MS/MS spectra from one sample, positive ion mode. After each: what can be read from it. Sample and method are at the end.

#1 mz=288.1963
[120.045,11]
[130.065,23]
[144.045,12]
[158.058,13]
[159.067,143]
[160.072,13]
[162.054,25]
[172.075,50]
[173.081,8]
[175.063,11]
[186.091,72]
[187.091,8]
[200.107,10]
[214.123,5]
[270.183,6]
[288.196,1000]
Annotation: The ion is C18H26NO2+. Likely class: Quinolines and derivatives. Eluted at 4.2 min.
Fragment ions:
  288.196: C18H26NO2+ precursor
  200.107: C13H14NO+ (C5H12O lost)
  186.091: C12H12NO+ (C6H14O lost)
  172.075: C11H10NO+ (C7H16O lost)
  162.054: C9H8NO2+ (C9H18 lost)
  159.067: C10H9NO+•
  144.045: C9H6NO+ (C9H20O lost)
  130.065: C9H8N+ (C9H18O2 lost)
  120.045: C7H6NO+ (C11H20O lost)

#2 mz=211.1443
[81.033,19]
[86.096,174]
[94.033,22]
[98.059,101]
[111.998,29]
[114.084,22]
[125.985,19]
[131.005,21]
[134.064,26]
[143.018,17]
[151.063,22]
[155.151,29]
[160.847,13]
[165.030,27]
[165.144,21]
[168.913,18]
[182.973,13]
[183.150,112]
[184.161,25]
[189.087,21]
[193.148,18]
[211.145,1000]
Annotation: The ion is C11H19N2O2+. Likely class: Carboxylic acids and derivatives. Eluted at 4.3 min.
Structure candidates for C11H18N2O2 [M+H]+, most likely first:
  Cyclo(proline-leucine), CC(C)CC1NC(=O)C2CCCN2C1=O, p=0.08
  CCCCC1NC(=O)C2CCCN2C1=O, p=0.05
  something else, p=0.87
Fragment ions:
  211.145: C11H19N2O2+ precursor
  183.150: C10H19N2O+ (CO lost)
  151.063: C8H9NO2+•
  98.059: C5H8NO+ (C6H11NO lost)
  86.096: C5H12N+ (C6H7NO2 lost)
  81.033: C5H5O+ (C6H14N2O lost)

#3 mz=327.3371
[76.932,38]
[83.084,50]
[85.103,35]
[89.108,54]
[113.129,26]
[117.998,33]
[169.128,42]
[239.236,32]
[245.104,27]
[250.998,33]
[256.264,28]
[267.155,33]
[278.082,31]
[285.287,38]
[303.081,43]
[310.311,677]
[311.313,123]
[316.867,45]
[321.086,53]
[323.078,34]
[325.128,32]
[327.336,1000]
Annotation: C20H43N2O+; most likely C20H42N2O as [M+H]+. No structure assigned. Eluted at 4.4 min.
Structure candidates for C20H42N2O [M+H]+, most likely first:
  N-(2-aminoethyl)octadecanamide, CCCCCCCCCCCCCCCCCC(=O)NCCN, p=0.19
  palmitoylputrescine, CCCCCCCCCCCCCCCC(=O)NCCCCN, p=0.14
  4-amino-N-hexadecylbutanamide, CCCCCCCCCCCCCCCCNC(=O)CCCN, p=0.05
  something else, p=0.62
Fragment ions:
  327.336: C20H43N2O+ precursor
  310.311: C20H40NO+ (NH3 lost)
  256.264: C16H34NO+ (C4H9N lost)
  239.236: C16H31O+ (C4H12N2 lost)

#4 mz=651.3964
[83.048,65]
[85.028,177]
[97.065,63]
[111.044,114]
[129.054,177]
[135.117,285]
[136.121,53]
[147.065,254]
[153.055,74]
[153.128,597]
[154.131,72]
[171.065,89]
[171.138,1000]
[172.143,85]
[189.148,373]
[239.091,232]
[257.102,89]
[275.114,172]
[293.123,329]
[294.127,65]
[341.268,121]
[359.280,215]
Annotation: C32H59O13+; most likely C32H58O13 as [M+H]+. No structure assigned. Likely class: Fatty Acyls. Eluted at 4.8 min.
Structure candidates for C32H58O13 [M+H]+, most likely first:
  Rha-Rha-C10-C10, CCCCCCCC(CC(=O)O)OC(=O)CC(CCCCCCC)OC1OC(C)C(O)C(O)C1OC1OC(C)C(O)C(O)C1O, p=0.49
  CCCCCCCC(CC(=O)O)OC(=O)CC(CCCCCCC)OC1OC(C)C(O)C(OC2OC(C)C(O)C(O)C2O)C1O, p=0.08
  something else, p=0.43
Fragment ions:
  359.280: C20H39O5+
  341.268: C20H37O4+
  293.123: C12H21O8+
  257.102: C12H17O6+
  239.091: C12H15O5+
  189.148: C10H21O3+
  171.138: C10H19O2+
  171.065: C8H11O4+
  153.128: C10H17O+
  153.055: C8H9O3+
  147.065: C6H11O4+
  135.117: C10H15+
  129.054: C6H9O3+
  111.044: C6H7O2+
  97.065: C6H9O+
  85.028: C4H5O2+
  83.048: C5H7O+

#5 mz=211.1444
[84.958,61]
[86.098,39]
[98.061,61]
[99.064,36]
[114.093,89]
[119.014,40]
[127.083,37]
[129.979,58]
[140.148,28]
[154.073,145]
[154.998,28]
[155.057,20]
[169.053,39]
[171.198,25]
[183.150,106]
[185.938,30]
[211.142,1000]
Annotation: Unknown. Eluted at 4.3 min.

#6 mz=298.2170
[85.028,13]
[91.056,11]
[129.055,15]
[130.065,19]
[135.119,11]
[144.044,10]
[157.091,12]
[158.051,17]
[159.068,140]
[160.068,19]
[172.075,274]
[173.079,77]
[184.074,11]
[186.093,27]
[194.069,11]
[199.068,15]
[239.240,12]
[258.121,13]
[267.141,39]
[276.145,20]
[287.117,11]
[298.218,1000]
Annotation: C20H28NO+; most likely C20H27NO as [M+H]+. No structure assigned. Likely class: Quinolines and derivatives. Eluted at 4.5 min.
Structure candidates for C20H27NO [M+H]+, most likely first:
  2-[(Z)-undec-4-enyl]-1H-quinolin-4-one, CCCCCCC=CCCCc1cc(=O)c2ccccc2[nH]1, p=0.15
  2-[(Z)-dec-3-enyl]-1-methylquinolin-4-one, CCCCCCC=CCCc1cc(=O)c2ccccc2n1C, p=0.06
  3-ethyl-2-[(E)-non-2-enyl]-3H-quinolin-4-one, CCCCCCC=CCC1=Nc2ccccc2C(=O)C1CC, p=0.04
  something else, p=0.75
Fragment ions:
  298.218: C20H28NO+ precursor
  172.075: C11H10NO+ (C9H18 lost)
  159.068: C10H9NO+•
  130.065: C9H8N+ (C11H20O lost)

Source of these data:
Organism listed for the study: Homo sapiens
Instrument: maXis
Run details: material: culture supernatant; setting: aerobic; strain: Pseudomonas sp. 2 1 26; extract: SPE, 100% methanol elution; method: C18 reverse phase, positive ESI, maXis Impact HD; medium: reinforced clostridial medium
Title: HMP cultures full set
